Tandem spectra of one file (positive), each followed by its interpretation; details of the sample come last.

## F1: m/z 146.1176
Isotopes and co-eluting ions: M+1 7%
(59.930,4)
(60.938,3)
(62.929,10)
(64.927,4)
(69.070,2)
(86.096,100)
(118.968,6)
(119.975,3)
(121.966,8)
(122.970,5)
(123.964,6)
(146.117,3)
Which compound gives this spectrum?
Composition C7H16NO2+; not identified further. Likely class: Carboxylic acids and derivatives. Confidence 1.00. Observed at 2.6 min. Energy setting: 57.
Peaks:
  86.096: C5H12N+
  146.117: C7H16NO2+ precursor

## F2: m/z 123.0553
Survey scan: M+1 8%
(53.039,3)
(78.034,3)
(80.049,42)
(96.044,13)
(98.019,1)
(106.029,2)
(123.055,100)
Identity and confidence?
Level 2: Nicotinamide | C6H6N2O | [M+H]+ | N=C(O)c1cccnc1. Belongs to Organoheterocyclic compounds > Pyridines and derivatives. Observed at 2.6 min. Energy setting: 57.
Peaks:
  53.039: C4H5+
  78.034: C5H4N+
  80.049: C5H6N+
  96.044: C5H6NO+
  106.029: C6H4NO+
  123.055: C6H7N2O+ precursor

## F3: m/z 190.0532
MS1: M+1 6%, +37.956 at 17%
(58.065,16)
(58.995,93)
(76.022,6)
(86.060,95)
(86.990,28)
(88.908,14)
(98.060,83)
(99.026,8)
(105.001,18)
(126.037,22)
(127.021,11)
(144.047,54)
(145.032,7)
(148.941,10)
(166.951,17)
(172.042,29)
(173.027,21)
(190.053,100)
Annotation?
Composition C7H12NO3S+; not identified further. Likely class: Carboxylic acids and derivatives. Confidence 0.99. Observed at 2.6 min. Energy setting: 57.
Peaks:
  58.065: C3H8N+
  58.995: C2H3S+
  76.022: C2H6NS+
  86.060: C4H8NO+
  86.990: C3H3OS+
  98.060: C5H8NO+
  99.026: C5H7S+
  105.001: C3H5O2S+
  126.037: C6H8NS+
  127.021: C6H7OS+
  144.047: C6H10NOS+
  145.032: C6H9O2S+
  172.042: C7H10NO2S+
  173.027: C7H9O3S+
  190.053: C7H12NO3S+ precursor
Ranked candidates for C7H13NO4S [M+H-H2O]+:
  4-[[(1R)-1-carboxy-2-sulfanylethyl]amino]butanoic acid, O=C(O)CCCNC(CS)C(=O)O 0.30
  other 0.70

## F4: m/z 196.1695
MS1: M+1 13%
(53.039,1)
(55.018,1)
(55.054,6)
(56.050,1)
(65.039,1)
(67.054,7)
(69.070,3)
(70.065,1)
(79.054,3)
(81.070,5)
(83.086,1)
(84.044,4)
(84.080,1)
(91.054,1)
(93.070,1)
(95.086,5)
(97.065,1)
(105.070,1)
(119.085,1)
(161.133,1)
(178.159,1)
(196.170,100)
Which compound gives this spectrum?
C12H22NO+; most likely C12H21NO as [M+H]+. No structure assigned. Confidence 0.75. Observed at 2.6 min. Energy setting: 57.
Peaks:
  53.039: C4H5+
  55.018: C3H3O+
  55.054: C4H7+
  56.050: C3H6N+
  65.039: C5H5+
  67.054: C5H7+
  69.070: C5H9+
  70.065: C4H8N+
  79.054: C6H7+
  81.070: C6H9+
  83.086: C6H11+
  84.044: C4H6NO+
  84.080: C5H10N+
  91.054: C7H7+
  93.070: C7H9+
  95.086: C7H11+
  97.065: C6H9O+
  105.070: C8H9+
  119.085: C9H11+
  161.133: C12H17+
  178.159: C12H20N+
  196.170: C12H22NO+ precursor
Ranked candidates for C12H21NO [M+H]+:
  5-[(E)-oct-1-enyl]pyrrolidin-2-one, CCCCCCC=CC1CCC(=O)N1 0.16
  other 0.84

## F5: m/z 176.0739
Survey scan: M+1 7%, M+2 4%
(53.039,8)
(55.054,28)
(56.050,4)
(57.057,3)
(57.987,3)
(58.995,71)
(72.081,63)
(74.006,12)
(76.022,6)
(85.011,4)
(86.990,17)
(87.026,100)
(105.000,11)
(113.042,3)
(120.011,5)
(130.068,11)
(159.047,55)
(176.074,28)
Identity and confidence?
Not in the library, but it fragments like S-allyl-L-cysteine (C=CCSCC(N)C(=O)O) offset by +14.0157 = +CH2. 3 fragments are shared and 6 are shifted. Ion C7H14NO2S+, neutral C7H13NO2S. The link is tentative. Observed at 2.6 min. Energy setting: 57.
Peaks:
  55.054: C4H7+
  56.050: C3H6N+
  58.995: C2H3S+
  74.006: C2H4NS+
  86.990: C3H3OS+
  87.026: C4H7S+
  113.042: C6H9S+
  120.011: C3H6NO2S+
  130.068: C6H12NS+
  159.047: C7H11O2S+
  176.074: C7H14NO2S+ precursor

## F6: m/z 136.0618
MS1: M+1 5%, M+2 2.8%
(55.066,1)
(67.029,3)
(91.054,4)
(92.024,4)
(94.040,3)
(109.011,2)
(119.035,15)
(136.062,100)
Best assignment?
Composition C5H6N5+; not identified further. Likely class: Imidazopyrimidines. Confidence 1.00. Observed at 2.6 min. Energy setting: 57.
Peaks:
  67.029: C3H3N2+
  92.024: C4H2N3+
  94.040: C4H4N3+
  119.035: C5H3N4+
  136.062: C5H6N5+ precursor

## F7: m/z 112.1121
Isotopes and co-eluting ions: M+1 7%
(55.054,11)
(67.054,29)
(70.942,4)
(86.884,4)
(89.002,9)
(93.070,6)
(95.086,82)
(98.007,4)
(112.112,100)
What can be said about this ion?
Composition C7H14N+; not identified further. Confidence 1.00. Observed at 2.6 min. Energy setting: 57.
Peaks:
  55.054: C4H7+
  67.054: C5H7+
  95.086: C7H11+
  112.112: C7H14N+ precursor

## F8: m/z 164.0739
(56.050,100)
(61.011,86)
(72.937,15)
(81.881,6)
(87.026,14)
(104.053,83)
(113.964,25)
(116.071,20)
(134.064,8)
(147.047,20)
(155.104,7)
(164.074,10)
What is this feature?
Formula C6H13NO2S, ion [M+H]+. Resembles Methionine methyl ester (COC(=O)C(N)CCSC) but not peak for peak; possibly an isomer. Ambiguous: R-3-Amino-5-(methylthio)pentanoic acid (CSCCC(N)CC(=O)O) fits too. Belongs to Carboxylic acids and derivatives. Observed at 2.6 min. Energy setting: 57.
Peaks:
  56.050: C3H6N+
  61.011: C2H5S+
  87.026: C4H7S+
  104.053: C4H10NS+
  116.071: C5H10NO2+
  147.047: C6H11O2S+
  164.074: C6H14NO2S+ precursor

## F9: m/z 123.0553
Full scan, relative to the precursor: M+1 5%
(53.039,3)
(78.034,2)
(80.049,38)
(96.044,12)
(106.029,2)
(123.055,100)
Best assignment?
Level 2: Nicotinamide | C6H6N2O | [M+H]+ | N=C(O)c1cccnc1. (Pyridines and derivatives). Observed at 2.6 min. Energy setting: 57.
Peaks:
  53.039: C4H5+
  78.034: C5H4N+
  80.049: C5H6N+
  96.044: C5H6NO+
  106.029: C6H4NO+
  123.055: C6H7N2O+ precursor

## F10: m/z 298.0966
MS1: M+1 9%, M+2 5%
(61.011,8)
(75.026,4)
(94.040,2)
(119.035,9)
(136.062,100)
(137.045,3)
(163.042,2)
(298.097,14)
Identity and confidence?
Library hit: 5'-methylthioadenosine; C11H15N5O3S; [M+H]+; CSCC1OC(n2cnc3c(N)ncnc32)C(O)C1O. Belongs to Nucleosides, nucleotides, and analogues > 5-deoxyribonucleosides. Observed at 2.7 min. Energy setting: 57.
Peaks:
  61.011: C2H5S+
  75.026: C3H7S+
  94.040: C4H4N3+
  119.035: C5H3N4+
  136.062: C5H6N5+ protonated adenine
  137.045: C5H5N4O+
  298.097: C11H16N5O3S+ precursor

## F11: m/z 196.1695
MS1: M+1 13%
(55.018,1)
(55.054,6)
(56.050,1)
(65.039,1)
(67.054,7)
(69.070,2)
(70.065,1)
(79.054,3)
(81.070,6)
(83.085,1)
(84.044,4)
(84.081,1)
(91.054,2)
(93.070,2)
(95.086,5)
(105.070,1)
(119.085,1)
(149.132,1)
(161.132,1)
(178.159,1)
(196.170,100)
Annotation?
Composition C12H22NO+; not identified further. Confidence 1.00. Observed at 2.7 min. Energy setting: 57.
Peaks:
  55.018: C3H3O+
  55.054: C4H7+
  56.050: C3H6N+
  65.039: C5H5+
  67.054: C5H7+
  69.070: C5H9+
  70.065: C4H8N+
  79.054: C6H7+
  81.070: C6H9+
  83.085: C6H11+
  84.044: C4H6NO+
  84.081: C5H10N+
  91.054: C7H7+
  93.070: C7H9+
  95.086: C7H11+
  105.070: C8H9+
  119.085: C9H11+
  149.132: C11H17+
  161.132: C12H17+
  178.159: C12H20N+
  196.170: C12H22NO+ precursor

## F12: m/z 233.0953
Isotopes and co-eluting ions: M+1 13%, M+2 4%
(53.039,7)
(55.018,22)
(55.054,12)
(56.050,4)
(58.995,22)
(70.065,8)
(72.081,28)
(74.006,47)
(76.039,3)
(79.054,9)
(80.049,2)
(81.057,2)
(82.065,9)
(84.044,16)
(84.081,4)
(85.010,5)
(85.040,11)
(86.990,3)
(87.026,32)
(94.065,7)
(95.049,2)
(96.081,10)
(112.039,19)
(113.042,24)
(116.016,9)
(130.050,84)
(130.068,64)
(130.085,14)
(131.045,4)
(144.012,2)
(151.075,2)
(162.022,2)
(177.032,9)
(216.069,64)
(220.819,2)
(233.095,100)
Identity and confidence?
C9H17N2O3S+; most likely C9H16N2O3S as [M+H]+. No structure assigned. Likely class: Carboxylic acids and derivatives. Confidence 0.99. Observed at 2.7 min. Energy setting: 57.
Peaks:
  53.039: C4H5+
  55.018: C3H3O+
  55.054: C4H7+
  56.050: C3H6N+
  58.995: C2H3S+
  70.065: C4H8N+
  72.081: C4H10N+
  74.006: C2H4NS+
  79.054: C6H7+
  82.065: C5H8N+
  84.044: C4H6NO+
  84.081: C5H10N+
  85.010: C4H5S+
  85.040: C3H5N2O+
  87.026: C4H7S+
  94.065: C6H8N+
  96.081: C6H10N+
  112.039: C5H6NO2+
  113.042: C6H9S+
  116.016: C4H6NOS+
  130.050: C5H8NO3+
  130.068: C6H12NS+
  130.085: C6H12NO2+
  131.045: C4H7N2O3+
  177.032: C5H9N2O3S+
  216.069: C9H14NO3S+
  233.095: C9H17N2O3S+ precursor

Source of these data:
Sample origin: Homo sapiens; Rickettsia parkeri
Acquired on: Thermo Q Exactive HF hybrid Orbitrap
Treatment: Rickettsia parkeri infection
Time: 4 days
Material: A549 cells
Strain: A549
Sample metadata: genotype: Rickettsia parkeri & human
Data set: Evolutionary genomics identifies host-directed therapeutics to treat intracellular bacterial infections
